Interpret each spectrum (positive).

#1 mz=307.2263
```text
	69.0700  12 C5H9+
	81.0699  25 C6H9+
	90.9766  21
	95.0855  29 C7H11+
	97.1013  10 C7H13+
	107.0854  15 C8H11+
	109.1011  25 C8H13+
	121.1011  20 C9H13+
	123.1169  14 C9H15+
	133.1013  18 C10H13+
	135.1170  17 C10H15+
	147.1168  18 C11H15+
	149.0964  12 C10H13O+
	159.1169  12 C12H15+
	161.1326  17 C12H17+
	229.1952  14 C17H25+
	243.2108  11 C18H27+
	245.1897  43 C17H25O+
	247.2054  21 C17H27O+
	251.1642  18 C15H23O3+
	261.1633  19
	261.2212  14 C18H29O+
	271.2054  18 C19H27O+
	275.1998  13 C18H27O2+
	289.1221  12
	289.1588  12
	289.2156  49 C19H29O2+
	307.2250  100 C19H31O3+ (precursor)
```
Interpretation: Ion formula C19H31O3+; adduct and structure open. Elutes at 1166 s.
Structure candidates for C19H30O3 [M+H]+, most likely first: Oxandrolone, CC12COC(=O)CC1CCC1C2CCC2(C)C1CCC2(C)O (0.17) | CC1CCC2C3CCC4CC(=O)OC(O)C4(C)C3CCC12C (0.04) | other (0.79)

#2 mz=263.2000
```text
	81.0699  18 C6H9+
	83.0855  12 C6H11+
	95.0855  35 C7H11+
	107.0856  16 C8H11+
	109.1011  29 C8H13+
	119.0856  21 C9H11+
	121.1011  30 C9H13+
	123.1168  16 C9H15+
	133.0282  17
	133.1010  19 C10H13+
	135.1168  19 C10H15+
	147.1166  24 C11H15+
	149.1323  24 C11H17+
	161.1324  20 C12H17+
	163.1484  15 C12H19+
	175.1482  16 C13H19+
	187.1486  11 C14H19+
	189.1641  23 C14H21+
	203.1429  11 C14H19O+
	203.1792  53 C15H23+
	207.1379  16 C13H19O2+
	217.1026  17
	217.1947  33 C16H25+
	245.0959  30
	245.1528  11
	245.1895  35 C17H25O+
	245.2262  11
	263.1999  100 C17H27O2+ (precursor)
```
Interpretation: Ion formula C17H27O2+; adduct and structure open. Elutes at 1177 s.

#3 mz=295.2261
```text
	57.0700  33 C4H9+
	69.0699  45 C5H9+
	71.0855  30 C5H11+
	81.0697  53 C6H9+
	85.0648  33 C5H9O+
	95.0854  76 C7H11+
	97.1012  36 C7H13+
	98.9841  46
	107.0856  40 C8H11+
	109.1011  72 C8H13+
	119.0857  30 C9H11+
	121.1010  62 C9H13+
	123.1167  66 C9H15+
	133.1010  46 C10H13+
	135.1165  50 C10H15+
	147.1167  31 C11H15+
	149.1324  33 C11H17+
	161.1325  42 C12H17+
	163.1481  35 C12H19+
	175.1481  32 C13H19+
	183.0627  64
	185.1321  31
	245.2263  39
	259.2054  41 C18H27O+
	277.1235  82
	277.1581  62
	277.1948  68
	277.2152  100 C18H29O2+
```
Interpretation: Ion formula C18H31O3+; adduct and structure open. Elutes at 1183 s.

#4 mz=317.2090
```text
	69.0700  3 C5H9+
	81.0699  6 C6H9+
	95.0856  9 C7H11+
	105.0699  4 C8H9+
	107.0856  6 C8H11+
	109.1011  4 C8H13+
	119.0856  3 C9H11+
	121.1012  5 C9H13+
	122.0811  15
	123.1168  7 C9H15+
	133.1012  4 C10H13+
	135.1169  4 C10H15+
	145.1011  4 C11H13+
	147.1169  4 C11H15+
	149.0961  3 C10H13O+
	159.1169  3 C12H15+
	161.1325  3 C12H17+
	173.1328  3 C13H17+
	175.1482  3 C13H19+
	201.1636  3 C15H21+
	253.1948  5
	271.2054  8
	285.1839  5 C17H26NaO2+
	299.1628  3
	299.1996  18 C18H28NaO2+
	299.2362  6
	303.1947  7 C17H28NaO3+
	317.2089  100 C18H30NaO3+ (precursor)
```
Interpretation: Ion formula C18H30NaO3+; adduct and structure open. Another ion of the same compound would help confirm this. Elutes at 1179 s.

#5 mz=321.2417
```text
	69.0698  11 C5H9+
	81.0698  12 C6H9+
	83.0854  9 C6H11+
	93.0698  12 C7H9+
	95.0855  32 C7H11+
	97.0648  11 C6H9O+
	107.0855  11 C8H11+
	109.1011  22 C8H13+
	121.1012  11 C9H13+
	123.1166  21 C9H15+
	133.1012  13 C10H13+
	135.1168  16 C10H15+
	137.1324  15 C10H17+
	149.1323  15 C11H17+
	151.1481  10 C11H19+
	161.1319  9 C12H17+
	163.1480  9 C12H19+
	177.0515  9
	243.2107  16 C18H27+
	261.2217  9 C18H29O+
	275.1801  14
	275.2366  10 C19H31O+
	285.2216  11 C20H29O+
	289.2163  12 C19H29O2+
	303.1747  12
	303.2309  44 C20H31O2+
	307.1323  11
	321.2399  100 C20H33O3+ (precursor)
```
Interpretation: Ion formula C20H33O3+; adduct and structure open. Elutes at 1198 s.

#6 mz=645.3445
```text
	57.0700  3 C4H9+
	71.0855  7 C5H11+
	85.0284  3 C4H5O2+
	113.1323  2
	127.0389  2 C6H7O3+
	141.1273  2
	145.0494  2
	167.0312  1
	185.0419  2
	203.0524  5 C6H12NaO6+
	325.1613  11 C15H26NaO6+
	329.0833  5 C12H18NaO9+
	465.2819  3 C24H42NaO7+
	483.2923  58 C24H44NaO8+
	487.2145  30 C21H36NaO11+
	645.3448  100 C30H54NaO13+ (precursor)
```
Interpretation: C30H54NaO13+; most likely C30H54O13 as [M+Na]+. No structure assigned. Likely class: Saccharolipids. Elutes at 1184 s.

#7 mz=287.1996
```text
	81.0698  8 C6H9+
	95.0855  9 C7H11+
	107.0856  5 C8H11+
	109.1012  7 C8H13+
	119.0854  6 C9H11+
	121.1011  7 C9H13+
	123.1169  6 C9H15+
	133.1013  5 C10H13+
	135.1168  5 C10H15+
	145.1012  5 C11H13+
	147.1168  5 C11H15+
	157.1013  4 C12H13+
	159.1167  8 C12H15+
	171.1167  5 C13H15+
	173.1324  5 C13H17+
	175.1478  5 C13H19+
	185.1324  6 C14H17+
	199.1479  5 C15H19+
	213.1637  7 C16H21+
	227.1794  10 C17H23+
	231.1376  4 C15H19O2+
	241.1582  5 C17H21O+
	241.1946  12 C18H25+
	255.1741  7 C18H23O+
	269.1532  11
	269.1895  21 C19H25O+
	269.2259  9
	287.1998  100 C19H27O2+ (precursor)
```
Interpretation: Ion formula C19H27O2+; adduct and structure open. Elutes at 1164 s.

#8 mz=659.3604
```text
	57.0700  2
	71.0855  6 C5H11+
	85.0284  3 C4H5O2+
	85.1012  2
	127.0390  2 C6H7O3+
	141.1272  1
	145.0494  1
	167.0312  1
	185.0421  2
	203.0525  4 C6H12NaO6+
	325.1615  5 C15H26NaO6+
	329.0837  5 C12H18NaO9+
	339.1770  5 C16H28NaO6+
	479.2977  3 C25H44NaO7+
	487.2145  9 C21H36NaO11+
	497.3082  58 C25H46NaO8+
	501.2304  20 C22H38NaO11+
	659.3608  100 C31H56NaO13+ (precursor)
```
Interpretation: C31H56NaO13+; most likely C31H56O13 as [M+Na]+. No structure assigned. Likely class: Saccharolipids. Elutes at 1200 s.

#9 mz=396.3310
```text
	57.0701  9 C4H9+
	71.0856  14 C5H11+
	85.1012  15 C6H13+
	89.0596  100 C4H9O2+
	95.1322  3
	107.0702  3
	110.8878  3
	125.0065  2
	133.0858  64 C6H13O3+
	151.0966  8 C6H15O4+
	164.1918  3
	177.1119  8 C8H17O4+
	195.1231  3
	208.0077  10
	230.8324  3
	239.1488  26 C10H23O6+
	262.3178  3
	300.1316  3
	350.2575  4
	378.2126  3
	378.2518  7
	379.1438  3
```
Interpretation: C20H46NO6+; most likely C20H42O6 as [M+NH4]+. No structure assigned. Elutes at 1186 s.
Structure candidates for C20H42O6 [M+NH4]+, most likely first: 2-[2-[2-[2-(2-decoxyethoxy)ethoxy]ethoxy]ethoxy]ethanol, CCCCCCCCCCOCCOCCOCCOCCOCCO (0.14) | CCCCCCCCC(C)OCCOCCOCCOCCOCCO (0.13) | CCCCCCC(C)CCOCCOCCOCCOCCOCCO (0.04) | CCCCCCCC(CC)OCCOCCOCCOCCOCCO (0.03) | other (0.66)

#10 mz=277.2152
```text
	69.0699  10 C5H9+
	81.0698  12 C6H9+
	83.0855  9 C6H11+
	93.0699  9 C7H9+
	95.0855  23 C7H11+
	107.0856  14 C8H11+
	109.1011  21 C8H13+
	113.0961  8 C7H13O+
	121.1012  18 C9H13+
	123.1167  13 C9H15+
	133.1012  9 C10H13+
	135.1167  13 C10H15+
	147.1165  14 C11H15+
	149.1324  15 C11H17+
	161.1325  18 C12H17+
	175.1480  10 C13H19+
	185.1328  9
	189.1274  9 C13H17O+
	201.1638  8 C15H21+
	203.1793  9 C15H23+
	207.1378  9 C13H19O2+
	217.1952  18 C16H25+
	231.2106  13 C17H27+
	235.1687  14 C15H23O2+
	241.1944  12 C18H25+
	259.1688  17
	259.2052  28 C18H27O+
	277.2154  100 C18H29O2+ (precursor)
```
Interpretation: Ion formula C18H29O2+; adduct and structure open. Elutes at 1163 s.

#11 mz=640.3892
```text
	57.0700  44 C4H9+
	69.0335  3
	71.0855  100 C5H11+
	97.0284  3
	113.1324  29 C8H17+
	123.1167  6 C9H15+
	127.0389  14 C6H7O3+
	141.1273  26 C9H17O+
	285.1690  10 C15H25O5+
```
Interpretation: C30H58NO13+; most likely C30H54O13 as [M+NH4]+. No structure assigned. Elutes at 1184 s.

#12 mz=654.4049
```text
	57.0700  40 C4H9+
	59.0493  2
	69.0334  4
	71.0855  100 C5H11+
	81.0335  2
	85.1011  31 C6H13+
	97.0285  4 C5H5O2+
	113.1324  15 C8H17+
	123.1169  4
	127.0389  15 C6H7O3+
	127.1480  13 C9H19+
	137.1325  5 C10H17+
	141.1273  13 C9H17O+
	145.0498  2
	155.1429  13 C10H19O+
	240.0274  2
	285.1690  5 C15H25O5+
	299.1847  5 C16H27O5+
	439.3064  2
```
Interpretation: C31H60NO13+; most likely C31H56O13 as [M+NH4]+. No structure assigned. Likely class: Saccharolipids. Elutes at 1201 s.

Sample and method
MS platform: Q Exactive HF
This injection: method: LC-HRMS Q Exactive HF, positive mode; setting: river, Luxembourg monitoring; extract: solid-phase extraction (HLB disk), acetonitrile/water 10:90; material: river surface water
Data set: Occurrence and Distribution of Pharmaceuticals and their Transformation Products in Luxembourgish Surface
